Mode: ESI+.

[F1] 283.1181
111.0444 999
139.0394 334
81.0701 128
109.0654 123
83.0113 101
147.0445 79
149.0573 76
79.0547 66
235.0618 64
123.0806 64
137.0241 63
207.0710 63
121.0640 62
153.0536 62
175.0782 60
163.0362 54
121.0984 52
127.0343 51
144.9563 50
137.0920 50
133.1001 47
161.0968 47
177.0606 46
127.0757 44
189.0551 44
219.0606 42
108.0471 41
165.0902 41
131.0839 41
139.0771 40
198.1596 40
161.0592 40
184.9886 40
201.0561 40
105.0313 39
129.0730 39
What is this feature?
Composition C14H19O6+; not identified further. RT = 57 s.
Fragment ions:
m/z 79.0547 C6H7+
m/z 81.0701 C6H9+
m/z 109.0654 C7H9O+
m/z 111.0444 C6H7O2+
m/z 123.0806 C8H11O+
m/z 127.0757 C7H11O2+
m/z 137.0241 C7H5O3+
m/z 139.0394 C7H7O3+
m/z 147.0445 C9H7O2+
m/z 161.0968 C11H13O+
m/z 189.0551 C11H9O3+

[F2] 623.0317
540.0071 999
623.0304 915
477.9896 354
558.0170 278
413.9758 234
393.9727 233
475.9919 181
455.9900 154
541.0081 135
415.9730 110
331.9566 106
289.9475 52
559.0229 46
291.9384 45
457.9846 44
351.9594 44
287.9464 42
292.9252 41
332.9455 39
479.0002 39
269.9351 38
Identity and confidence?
Unassigned. RT = 66 s

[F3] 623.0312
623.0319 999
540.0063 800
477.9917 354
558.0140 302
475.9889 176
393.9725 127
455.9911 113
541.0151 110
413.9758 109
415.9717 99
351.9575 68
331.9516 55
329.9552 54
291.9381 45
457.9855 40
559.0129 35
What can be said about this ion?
No confident match or formula. RT = 68 s

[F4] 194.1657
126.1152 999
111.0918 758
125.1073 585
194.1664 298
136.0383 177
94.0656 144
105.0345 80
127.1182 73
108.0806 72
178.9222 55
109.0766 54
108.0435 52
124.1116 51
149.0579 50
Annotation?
Composition C11H20N3+; not identified further. RT = 78 s.
Fragment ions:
m/z 94.0656 C6H8N+
m/z 108.0806 C7H10N+
m/z 109.0766 C6H9N2+
m/z 111.0918 C6H11N2+
m/z 124.1116 C8H14N+
m/z 125.1073 C7H13N2+
m/z 194.1664 C11H20N3+ (precursor)

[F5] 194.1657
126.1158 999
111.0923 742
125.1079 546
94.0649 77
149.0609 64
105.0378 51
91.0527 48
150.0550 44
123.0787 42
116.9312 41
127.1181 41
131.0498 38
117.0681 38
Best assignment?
Composition C11H20N3+; not identified further. RT = 79 s.
Fragment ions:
m/z 94.0649 C6H8N+
m/z 111.0923 C6H11N2+
m/z 125.1079 C7H13N2+

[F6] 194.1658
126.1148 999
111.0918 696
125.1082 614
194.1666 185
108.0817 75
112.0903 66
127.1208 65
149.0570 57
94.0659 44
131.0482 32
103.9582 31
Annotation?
Composition C11H20N3+; not identified further. RT = 83 s.
Fragment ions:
m/z 94.0659 C6H8N+
m/z 108.0817 C7H10N+
m/z 111.0918 C6H11N2+
m/z 125.1082 C7H13N2+
m/z 194.1666 C11H20N3+ (precursor)

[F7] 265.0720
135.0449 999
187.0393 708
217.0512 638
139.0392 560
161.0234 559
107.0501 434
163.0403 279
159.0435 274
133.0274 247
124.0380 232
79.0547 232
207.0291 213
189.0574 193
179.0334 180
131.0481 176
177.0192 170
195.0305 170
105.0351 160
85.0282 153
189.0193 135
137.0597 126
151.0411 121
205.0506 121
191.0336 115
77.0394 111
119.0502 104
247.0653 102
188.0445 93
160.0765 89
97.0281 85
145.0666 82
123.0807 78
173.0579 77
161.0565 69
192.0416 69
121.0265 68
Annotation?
Likely formula C13H12O6 ([M+H]+, ion C13H13O6+). RT = 136 s.
Fragment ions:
m/z 77.0394 C6H5+
m/z 79.0547 C6H7+
m/z 85.0282 C4H5O2+
m/z 97.0281 C5H5O2+
m/z 107.0501 C7H7O+
m/z 119.0502 C8H7O+
m/z 135.0449 C8H7O2+
m/z 137.0597 C8H9O2+
m/z 139.0392 C7H7O3+
m/z 161.0234 C9H5O3+
m/z 163.0403 C9H7O3+
m/z 177.0192 C9H5O4+
m/z 187.0393 C11H7O3+
m/z 191.0336 C10H7O4+
m/z 205.0506 C11H9O4+
m/z 207.0291 C10H7O5+

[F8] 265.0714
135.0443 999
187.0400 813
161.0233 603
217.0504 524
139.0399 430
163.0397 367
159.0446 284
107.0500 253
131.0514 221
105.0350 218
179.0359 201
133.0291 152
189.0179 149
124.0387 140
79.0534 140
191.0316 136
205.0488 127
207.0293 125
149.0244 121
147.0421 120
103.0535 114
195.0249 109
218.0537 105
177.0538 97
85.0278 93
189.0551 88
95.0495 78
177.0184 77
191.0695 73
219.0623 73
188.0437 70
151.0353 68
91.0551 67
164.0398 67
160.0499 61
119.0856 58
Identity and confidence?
Likely formula C13H12O6 ([M+H]+, ion C13H13O6+). RT = 137 s.
Fragment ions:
m/z 85.0278 C4H5O2+
m/z 91.0551 C7H7+
m/z 95.0495 C6H7O+
m/z 107.0500 C7H7O+
m/z 119.0856 C9H11+
m/z 133.0291 C8H5O2+
m/z 135.0443 C8H7O2+
m/z 139.0399 C7H7O3+
m/z 149.0244 C8H5O3+
m/z 159.0446 C10H7O2+
m/z 161.0233 C9H5O3+
m/z 163.0397 C9H7O3+
m/z 177.0184 C9H5O4+
m/z 187.0400 C11H7O3+
m/z 189.0551 C11H9O3+
m/z 207.0293 C10H7O5+
m/z 217.0504 C12H9O4+

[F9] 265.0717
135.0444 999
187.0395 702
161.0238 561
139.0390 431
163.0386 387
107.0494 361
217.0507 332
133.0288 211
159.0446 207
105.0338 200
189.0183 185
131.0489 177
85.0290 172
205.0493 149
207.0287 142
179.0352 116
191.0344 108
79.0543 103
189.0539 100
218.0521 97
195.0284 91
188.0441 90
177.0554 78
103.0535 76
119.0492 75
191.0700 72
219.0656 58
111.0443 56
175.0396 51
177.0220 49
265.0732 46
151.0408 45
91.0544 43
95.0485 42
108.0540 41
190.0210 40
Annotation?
Likely formula C13H12O6 ([M+H]+, ion C13H13O6+). RT = 139 s.
Fragment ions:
m/z 79.0543 C6H7+
m/z 85.0290 C4H5O2+
m/z 91.0544 C7H7+
m/z 95.0485 C6H7O+
m/z 105.0338 C7H5O+
m/z 107.0494 C7H7O+
m/z 111.0443 C6H7O2+
m/z 119.0492 C8H7O+
m/z 131.0489 C9H7O+
m/z 133.0288 C8H5O2+
m/z 135.0444 C8H7O2+
m/z 139.0390 C7H7O3+
m/z 159.0446 C10H7O2+
m/z 161.0238 C9H5O3+
m/z 163.0386 C9H7O3+
m/z 175.0396 C10H7O3+
m/z 177.0554 C10H9O3+
m/z 179.0352 C9H7O4+
m/z 187.0395 C11H7O3+
m/z 191.0344 C10H7O4+
m/z 191.0700 C11H11O3+
m/z 205.0493 C11H9O4+
m/z 207.0287 C10H7O5+
m/z 217.0507 C12H9O4+
m/z 219.0656 C12H11O4+
m/z 265.0732 C13H13O6+ (precursor)

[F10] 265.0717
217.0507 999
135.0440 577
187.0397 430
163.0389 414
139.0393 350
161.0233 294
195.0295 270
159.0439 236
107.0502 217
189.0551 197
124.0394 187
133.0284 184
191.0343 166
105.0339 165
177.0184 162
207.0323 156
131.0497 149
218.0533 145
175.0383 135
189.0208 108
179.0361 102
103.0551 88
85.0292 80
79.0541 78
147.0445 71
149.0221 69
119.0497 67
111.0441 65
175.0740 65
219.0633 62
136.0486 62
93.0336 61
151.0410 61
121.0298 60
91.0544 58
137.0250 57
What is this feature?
Likely formula C13H12O6 ([M+H]+, ion C13H13O6+). RT = 141 s.
Fragment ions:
m/z 79.0541 C6H7+
m/z 85.0292 C4H5O2+
m/z 91.0544 C7H7+
m/z 93.0336 C6H5O+
m/z 103.0551 C8H7+
m/z 105.0339 C7H5O+
m/z 107.0502 C7H7O+
m/z 111.0441 C6H7O2+
m/z 119.0497 C8H7O+
m/z 131.0497 C9H7O+
m/z 133.0284 C8H5O2+
m/z 135.0440 C8H7O2+
m/z 139.0393 C7H7O3+
m/z 147.0445 C9H7O2+
m/z 159.0439 C10H7O2+
m/z 161.0233 C9H5O3+
m/z 163.0389 C9H7O3+
m/z 177.0184 C9H5O4+
m/z 187.0397 C11H7O3+
m/z 189.0551 C11H9O3+
m/z 191.0343 C10H7O4+
m/z 195.0295 C9H7O5+
m/z 217.0507 C12H9O4+

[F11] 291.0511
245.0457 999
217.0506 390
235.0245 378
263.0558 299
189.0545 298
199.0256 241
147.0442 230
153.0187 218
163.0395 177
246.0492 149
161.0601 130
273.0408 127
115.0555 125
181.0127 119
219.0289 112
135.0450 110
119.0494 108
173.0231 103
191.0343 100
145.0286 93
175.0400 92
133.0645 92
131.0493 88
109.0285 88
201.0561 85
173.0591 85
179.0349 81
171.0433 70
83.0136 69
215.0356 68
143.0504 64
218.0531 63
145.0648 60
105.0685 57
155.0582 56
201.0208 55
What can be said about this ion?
Likely formula C14H10O7 ([M+H]+, ion C14H11O7+). RT = 153 s.
Fragment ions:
m/z 83.0136 C4H3O2+
m/z 109.0285 C6H5O2+
m/z 115.0555 C9H7+
m/z 119.0494 C8H7O+
m/z 131.0493 C9H7O+
m/z 135.0450 C8H7O2+
m/z 143.0504 C10H7O+
m/z 145.0286 C9H5O2+
m/z 145.0648 C10H9O+
m/z 147.0442 C9H7O2+
m/z 153.0187 C7H5O4+
m/z 161.0601 C10H9O2+
m/z 163.0395 C9H7O3+
m/z 175.0400 C10H7O3+
m/z 179.0349 C9H7O4+
m/z 181.0127 C8H5O5+
m/z 189.0545 C11H9O3+
m/z 191.0343 C10H7O4+
m/z 201.0561 C12H9O3+
m/z 217.0506 C12H9O4+
m/z 219.0289 C11H7O5+
m/z 235.0245 C11H7O6+
m/z 245.0457 C13H9O5+
m/z 263.0558 C13H11O6+
m/z 273.0408 C14H9O6+

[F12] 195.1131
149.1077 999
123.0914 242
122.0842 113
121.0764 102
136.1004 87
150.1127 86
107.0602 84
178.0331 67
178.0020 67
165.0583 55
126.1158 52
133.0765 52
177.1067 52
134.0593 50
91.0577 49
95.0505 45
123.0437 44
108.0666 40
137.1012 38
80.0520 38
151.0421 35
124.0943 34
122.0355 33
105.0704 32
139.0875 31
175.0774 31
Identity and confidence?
Likely formula C10H14N2O2 ([M+H]+, ion C10H15N2O2+). Class: Diazines. RT = 156 s.
Structure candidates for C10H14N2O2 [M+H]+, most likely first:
0.10 4-(5,6-dimethylpyrazin-2-yl)butanoic acid, Cc1ncc(CCCC(=O)O)nc1C
0.07 Cc1cnc(C)c(CCCC(=O)O)n1 (in silico)
0.04 Cc1cnc(CCCC(=O)O)c(C)n1 (in silico)
0.79 none of these
Fragment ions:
m/z 107.0602 C6H7N2+
m/z 121.0764 C7H9N2+
m/z 122.0842 C7H10N2+•
m/z 123.0914 C7H11N2+
m/z 133.0765 C8H9N2+
m/z 149.1077 C9H13N2+

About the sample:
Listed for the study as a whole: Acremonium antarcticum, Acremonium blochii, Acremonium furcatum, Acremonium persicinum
Acquired on: impact HD
Study design: Fungal isolates from a culture collection were grown on a Cheerios-based medium and profiled by LC-MS/MS for molecular networking. The runs include many fungal isolates, medium-only Cheerios controls, blanks and pooled QC.
Preparation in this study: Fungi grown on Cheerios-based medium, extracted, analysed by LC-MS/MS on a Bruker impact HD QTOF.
Medium: Cheerios-based medium
Method: LC-MS/MS, Bruker impact HD
Study: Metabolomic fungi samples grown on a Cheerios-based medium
